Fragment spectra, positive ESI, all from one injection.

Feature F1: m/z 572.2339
57.034:10[C3H5O+] 71.050:72[C4H7O+] 75.045:6[C3H7O2+] 83.050:9[C5H7O+] 85.029:100[C4H5O2+] 97.029:8[C5H5O2+] 111.044:7[C6H7O2+] 129.055:37[C6H9O3+] 137.060:28[C8H9O2+] 147.065:9[C6H11O4+]
-> C26H38NO13+; most likely C26H34O13 as [M+NH4]+. No structure assigned. Energy setting: 27.5.
Ranked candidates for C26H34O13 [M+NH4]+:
CC1OC(OCC2OC(Oc3cc(O)cc(CCc4ccc(O)c(O)c4)c3)C(O)C(O)C2O)C(O)C(O)C1O (in silico), p=0.13
none of these, p=0.87

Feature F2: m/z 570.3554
60.081:8[C3H10N+] 86.097:46[C5H12N+] 125.000:25[C2H6O4P+] 184.073:100[C5H15NO4P+]
-> Composition C30H53NO7P+; not identified further. Energy setting: 27.5.

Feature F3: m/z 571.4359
67.055:99[C5H7+] 81.070:100[C6H9+] 91.055:49[C7H7+] 93.070:77[C7H9+] 95.086:90[C7H11+] 105.070:42[C8H9+] 107.086:55[C8H11+] 109.101:39[C8H13+] 119.086:49[C9H11+] 571.435:76[C36H59O5+ (precursor)]
-> Composition C36H59O5+; not identified further. Energy setting: 27.5.

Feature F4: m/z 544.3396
60.082:21[C3H10N+] 71.074:9 86.097:58[C5H12N+] 104.107:100[C5H14NO+] 125.000:29[C2H6O4P+] 184.073:78[C5H15NO4P+] 544.340:15[C28H51NO7P+ (precursor)]
-> [M+H]+ of LPC 20:4, C28H50NO7P (rule-based lipid annotation). Double-bond position and branching are not determined. Energy setting: 27.5.

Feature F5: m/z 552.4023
57.071:4[C4H9+] 60.082:22[C3H10N+] 71.074:9 86.097:60[C5H12N+] 104.107:100[C5H14NO+] 125.000:27[C2H6O4P+] 176.877:5 184.073:81[C5H15NO4P+] 534.387:7 552.404:22[C28H59NO7P+ (precursor)]
-> Lipid: LPC 20:0 (C28H58NO7P, [M+H]+). Energy setting: 27.5.

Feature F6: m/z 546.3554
60.082:21[C3H10N+] 71.074:7 86.097:59[C5H12N+] 98.984:5[H4O4P+] 104.107:100[C5H14NO+] 125.000:27[C2H6O4P+] 184.073:80[C5H15NO4P+] 546.355:17[C28H53NO7P+ (precursor)]
-> [M+H]+ of LPC 20:3, C28H52NO7P (rule-based lipid annotation). Double-bond position and branching are not determined. Energy setting: 27.5.

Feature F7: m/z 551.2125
85.029:82[C4H5O2+] 99.045:41[C5H7O2+] 103.039:98[C4H7O3+] 109.029:28[C6H5O2+] 121.065:100[C8H9O+] 127.039:52[C6H7O3+] 135.080:73[C9H11O+] 145.050:42[C6H9O4+] 311.127:26 353.138:28
-> Composition C27H35O12+; not identified further. Energy setting: 27.5.

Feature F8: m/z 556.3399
60.082:10[C3H10N+] 86.097:41[C5H12N+] 98.984:4[H4O4P+] 104.107:5[C5H14NO+] 125.000:22[C2H6O4P+] 184.073:100[C5H15NO4P+]
-> Lipid: LPC 21:5 (C29H50NO7P, [M+H]+). Energy setting: 27.5.

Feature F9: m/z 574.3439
69.071:7[C5H9+] 74.061:7[C3H8NO+] 86.097:100[C5H12N+] 144.065:5[C6H10NO3+] 189.087:4[C7H13N2O4+] 199.180:14[C11H23N2O+] 217.082:9[C8H13N2O5+] 227.175:7[C12H23N2O2+] 330.166:6[C14H24N3O6+] 342.201:5
-> C26H48N5O9+; most likely C26H47N5O9 as [M+H]+. No structure assigned. Energy setting: 27.5.

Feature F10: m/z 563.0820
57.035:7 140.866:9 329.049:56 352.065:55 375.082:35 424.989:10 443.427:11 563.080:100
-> No annotation. Energy setting: 27.5.

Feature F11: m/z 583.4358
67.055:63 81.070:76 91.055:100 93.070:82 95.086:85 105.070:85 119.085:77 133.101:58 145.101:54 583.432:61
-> No annotation. Energy setting: 27.5.

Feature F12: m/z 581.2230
85.029:96[C4H5O2+] 99.045:43[C5H7O2+] 103.039:100[C4H7O3+] 109.029:24[C6H5O2+] 127.039:65[C6H7O3+] 145.049:61[C6H9O4+] 151.075:74[C9H11O2+] 161.060:22[C10H9O2+] 163.060:17[C6H11O5+] 165.091:74[C10H13O2+]
-> C28H37O13+; most likely C28H36O13 as [M+H]+. No structure assigned. Energy setting: 27.5.
Ranked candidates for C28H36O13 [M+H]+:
COc1ccc(CCc2cc(O)cc(OC3OC(COC(=O)CC(C)(O)CC(=O)O)C(O)C(O)C3O)c2)cc1OC (in silico), p=0.19
none of these, p=0.81

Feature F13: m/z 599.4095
81.070:46[C6H9+] 93.070:73[C7H9+] 105.070:71[C8H9+] 119.086:58[C9H11+] 121.102:53[C9H13+] 157.101:64[C12H13+] 169.102:45[C13H13+] 221.153:46[C14H21O2+] 507.347:62[C33H47O4+ (C7H8 lost)] 599.409:100[C40H55O4+ (precursor)]
-> Composition C40H55O4+; not identified further. Class: Prenol lipids. Energy setting: 27.5.

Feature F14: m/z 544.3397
60.081:11[C3H10N+] 71.074:11 86.097:51[C5H12N+] 98.985:5[H4O4P+] 104.107:31[C5H14NO+] 125.000:26[C2H6O4P+] 179.991:5 184.073:100[C5H15NO4P+] 282.110:5[C10H21NO6P+]
-> [M+H]+ of LPC 20:4, C28H50NO7P (rule-based lipid annotation). Energy setting: 27.5.

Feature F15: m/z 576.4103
57.071:100[C4H9+] 86.097:18 89.060:68[C4H9O2+] 104.107:58 121.065:30[C8H9O+] 133.086:60[C6H13O3+] 177.112:15[C8H17O4+] 277.216:23[C18H29O2+] 518.325:16 559.382:16
-> Composition C30H58NO9+; not identified further. Class: Benzene and substituted derivatives. Energy setting: 27.5.

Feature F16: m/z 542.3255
60.082:22[C3H10N+] 71.074:9 86.097:60[C5H12N+] 104.107:100[C5H14NO+] 125.000:28[C2H6O4P+] 184.073:77[C5H15NO4P+] 542.323:13[C28H49NO7P+ (precursor)]
-> lysophosphatidylcholine; LPC 20:5; C28H48NO7P; [M+H]+. Energy setting: 27.5.

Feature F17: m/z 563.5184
67.055:28[C5H7+] 69.071:41[C5H9+] 81.070:100[C6H9+] 93.070:28[C7H9+] 95.086:81[C7H11+] 107.086:37[C8H11+] 109.101:51[C8H13+] 121.101:29[C9H13+] 123.117:29[C9H15+] 149.132:21[C11H17+]
-> Best formula C40H66O as [M+H]+; not identified further. Energy setting: 27.5.

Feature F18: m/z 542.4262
57.071:51[C4H9+] 71.086:31[C5H11+] 85.102:21[C6H13+] 89.060:100[C4H9O2+] 117.091:9[C6H13O2+] 130.087:32 133.086:35[C6H13O3+] 177.113:23[C8H17O4+] 240.231:9 243.232:9[C15H31O2+]
-> Composition C27H60NO9+; not identified further. Energy setting: 27.5.

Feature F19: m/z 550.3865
60.082:18[C3H10N+] 71.074:8 86.097:53[C5H12N+] 104.107:100[C5H14NO+] 125.000:25[C2H6O4P+] 184.073:76[C5H15NO4P+] 532.378:4[C28H55NO6P+ (H2O lost)] 550.386:17[C28H57NO7P+ (precursor)]
-> LPC 20:1, C28H56NO7P, [M+H]+; lysophosphatidylcholine by its class-specific fragments. Energy setting: 27.5.

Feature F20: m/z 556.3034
60.082:10[C3H10N+] 71.074:5 86.097:45[C5H12N+] 104.107:5[C5H14NO+] 125.000:22[C2H6O4P+] 184.073:100[C5H15NO4P+]
-> Composition C28H47NO8P+; not identified further. Energy setting: 27.5.

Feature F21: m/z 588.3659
60.082:9[C3H10N+] 86.097:40[C5H12N+] 104.107:6[C5H14NO+] 125.000:21[C2H6O4P+] 184.073:100[C5H15NO4P+]
-> Lipid PC 22:3 (C30H54NO8P, [M+H]+); chains and positions are not fixed. Energy setting: 27.5.

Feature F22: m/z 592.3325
67.055:30[C5H7+] 69.034:58[C4H5O+] 79.055:34[C6H7+] 81.070:34[C6H9+] 85.029:100[C4H5O2+] 91.055:31[C7H7+] 93.070:37[C7H9+] 97.029:38[C5H5O2+] 105.070:27[C8H9+] 127.039:54[C6H7O3+]
-> C28H50NO12+; most likely C28H46O12 as [M+NH4]+. No structure assigned. Energy setting: 27.5.

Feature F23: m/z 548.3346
69.071:13[C5H9+] 81.070:17[C6H9+] 93.070:12[C7H9+] 95.086:16[C7H11+] 107.086:16[C8H11+] 121.101:11[C9H13+] 123.081:20[C8H11O+] 179.143:19[C12H19O+] 333.278:20 407.315:100[C25H43O4+]
-> Composition C27H51NO8P+; not identified further. Energy setting: 27.5.

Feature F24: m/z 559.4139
57.071:100[C4H9+] 71.086:70[C5H11+] 72.045:24[C3H6NO+] 85.102:40[C6H13+] 102.038:24[C4H8NS+] 132.048:25[C5H10NOS+] 149.074:56[C5H13N2OS+] 352.321:60 429.351:97[C24H49N2O2S+] 541.404:40[C30H57N2O4S+ (H2O lost)]
-> C30H59N2O5S+; most likely C30H58N2O5S as [M+H]+. No structure assigned. Energy setting: 27.5.

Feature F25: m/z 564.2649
83.086:62[C6H11+] 85.029:46[C4H5O2+] 97.029:44[C5H5O2+] 99.044:44[C5H7O2+] 103.039:41[C4H7O3+] 107.086:100[C8H11+] 125.096:89[C8H13O+] 127.039:53[C6H7O3+] 181.122:45[C11H17O2+] 205.122:29[C13H17O2+]
-> C25H42NO13+; most likely C25H38O13 as [M+NH4]+. No structure assigned. Energy setting: 27.5.

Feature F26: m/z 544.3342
69.071:5[C5H9+] 70.066:5[C4H8N+] 84.045:7[C4H6NO+] 86.097:100[C5H12N+] 132.102:13[C6H14NO2+] 199.180:12[C11H23N2O+] 227.175:8 300.155:7 318.166:5[C13H24N3O6+]
-> C25H46N5O8+; most likely C25H45N5O8 as [M+H]+. No structure assigned. Energy setting: 27.5.

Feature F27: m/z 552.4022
60.082:9[C3H10N+] 86.097:37[C5H12N+] 125.000:21[C2H6O4P+] 184.073:100[C5H15NO4P+]
-> lysophosphatidylcholine; LPC 20:0; C28H58NO7P; [M+H]+. Energy setting: 27.5.

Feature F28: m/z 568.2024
70.066:15 85.029:7[C4H5O2+] 115.054:16[C9H7+] 160.052:39[C10H8O2+•] 175.075:100[C11H11O2+] 201.055:24[C12H9O3+] 219.065:76[C12H11O4+] 247.060:19[C13H11O5+] 334.327:7 475.768:6
-> C26H34NO13+; most likely C26H30O13 as [M+NH4]+. No structure assigned. Class: Lignan glycosides. Energy setting: 27.5.
Ranked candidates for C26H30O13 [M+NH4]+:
COc1cc(C2c3cc(OC4OC(CO)C(O)C(O)C4O)c(OC)cc3CC(C(=O)O)C2C(=O)O)ccc1O (in silico), p=0.12
COc1cc2c(cc1O)C(c1ccc(OC3OC(CO)C(O)C(O)C3O)c(OC)c1)C(C(=O)O)C(C(=O)O)C2 (in silico), p=0.10
none of these, p=0.78

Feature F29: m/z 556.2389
57.034:10[C3H5O+] 71.050:71[C4H7O+] 75.045:6[C3H7O2+] 83.050:9[C5H7O+] 85.029:100[C4H5O2+] 121.065:8 129.055:32[C6H9O3+] 137.060:7[C8H9O2+] 147.065:13[C6H11O4+] 164.092:5
-> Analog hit: Verbasoside | CC1OC(OC2C(O)C(CO)OC(OCCc3ccc(O)c(O)c3)C2O)C(O)C(O)C1O | [M+NH4]+ | delta +76.0313 | +C6H4. So [M+NH4]+ of C26H34O12. The scaffold is a hypothesis. Energy setting: 27.5.

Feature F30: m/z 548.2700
85.029:48[C4H5O2+] 99.045:33[C5H7O2+] 103.039:51[C4H7O3+] 107.086:35[C8H11+] 123.081:100[C8H11O+] 125.096:24[C8H13O+] 127.039:49[C6H7O3+] 145.050:21[C6H9O4+] 149.096:33[C10H13O+] 225.149:82[C13H21O3+]
-> C25H42NO12+; most likely C25H38O12 as [M+NH4]+. No structure assigned. Energy setting: 27.5.
Ranked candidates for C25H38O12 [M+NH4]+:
CC1=CC(=O)CC(C)(C)C1(O)C=CC(C)OC1OC(COC(=O)CC(C)(O)CC(=O)O)C(O)C(O)C1O, p=0.12
none of these, p=0.88

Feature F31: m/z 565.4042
93.070:46[C7H9+] 105.070:100[C8H9+] 107.086:63[C8H11+] 119.086:99[C9H11+] 121.102:51[C9H13+] 131.086:47[C10H11+] 133.101:56[C10H13+] 157.101:55[C12H13+] 277.043:45 565.403:98[C40H53O2+ (precursor)]
-> Composition C40H53O2+; not identified further. Energy setting: 27.5.
Ranked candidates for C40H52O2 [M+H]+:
CC(C#CC1=C(C)CC(O)CC1(C)C)=CC=CC(C)=CC=CC=C(C)C=CC=C(C)C#CC1C(C)=CC(O)CC1(C)C, p=0.25
Canthaxanthin (Euglenanone), CC(C=CC=C(C)C=CC1=C(C)C(=O)CCC1(C)C)=CC=CC=C(C)C=CC=C(C)C=CC1=C(C)C(=O)CCC1(C)C, p=0.15
CC(C=CC=C(C)C=CC1=C(C)CCCC1(C)C)=CC=CC=C(C)C=C1C=C(C=CC2=C(C)CCCC2(C)C)C(=O)O1, p=0.08
none of these, p=0.52

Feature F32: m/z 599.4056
122.036:4 137.060:100[C8H9O2+]
-> Composition C35H55N2O6+; not identified further. Energy setting: 27.5.

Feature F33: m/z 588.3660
60.082:8[C3H10N+] 71.074:4 86.097:41[C5H12N+] 125.000:20[C2H6O4P+] 184.073:100[C5H15NO4P+]
-> Lipid PC 22:3 (C30H54NO8P, [M+H]+); chains and positions are not fixed. Energy setting: 27.5.

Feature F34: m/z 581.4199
67.055:52[C5H7+] 79.055:34[C6H7+] 81.070:61[C6H9+] 91.055:42[C7H7+] 93.070:44[C7H9+] 95.086:33[C7H11+] 105.070:33[C8H9+] 119.086:31[C9H11+] 131.086:32[C10H11+] 581.420:100[C37H57O5+ (precursor)]
-> Composition C37H57O5+; not identified further. Energy setting: 27.5.

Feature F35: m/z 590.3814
60.082:9[C3H10N+] 71.074:4 86.097:41[C5H12N+] 125.000:22[C2H6O4P+] 184.073:100[C5H15NO4P+]
-> Lipid PC 22:2 (C30H56NO8P, [M+H]+); chains and positions are not fixed. Energy setting: 27.5.

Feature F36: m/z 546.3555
60.082:11[C3H10N+] 71.074:4 86.097:46[C5H12N+] 125.000:23[C2H6O4P+] 184.073:100[C5H15NO4P+]
-> Level 3: LPC 20:3 | C28H52NO7P | [M+H]+. Energy setting: 27.5.

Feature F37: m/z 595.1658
121.029:54[C7H5O2+] 295.060:77 307.059:52 325.070:100[C18H13O6+] 337.071:66[C19H13O6+] 379.080:46 409.091:38 427.102:37 439.102:32 457.113:74[C23H21O10+]
-> [M+H]+, C27H30O15, O=c1cc(-c2ccc(O)cc2)oc2c(C3OC(CO)C(O)C(O)C3O)c(O)c(C3OC(CO)C(O)C(O)C3O)c(O)c12, Vicenin 2 [level 2]. Energy setting: 27.5.

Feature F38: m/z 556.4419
57.071:43[C4H9+] 71.086:35[C5H11+] 73.065:9[C4H9O+] 85.102:19[C6H13+] 89.060:100[C4H9O2+] 130.087:21 133.086:50[C6H13O3+] 177.112:17[C8H17O4+] 257.247:8 301.274:7[C18H37O3+]
-> Composition C28H62NO9+; not identified further. Energy setting: 27.5.

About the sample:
Organism listed for the study: Marchantia polymorpha
Instrument: Q Exactive
Project: Reference metabolome of Marchantia polymorpha, several tissues, redundant spectra removed
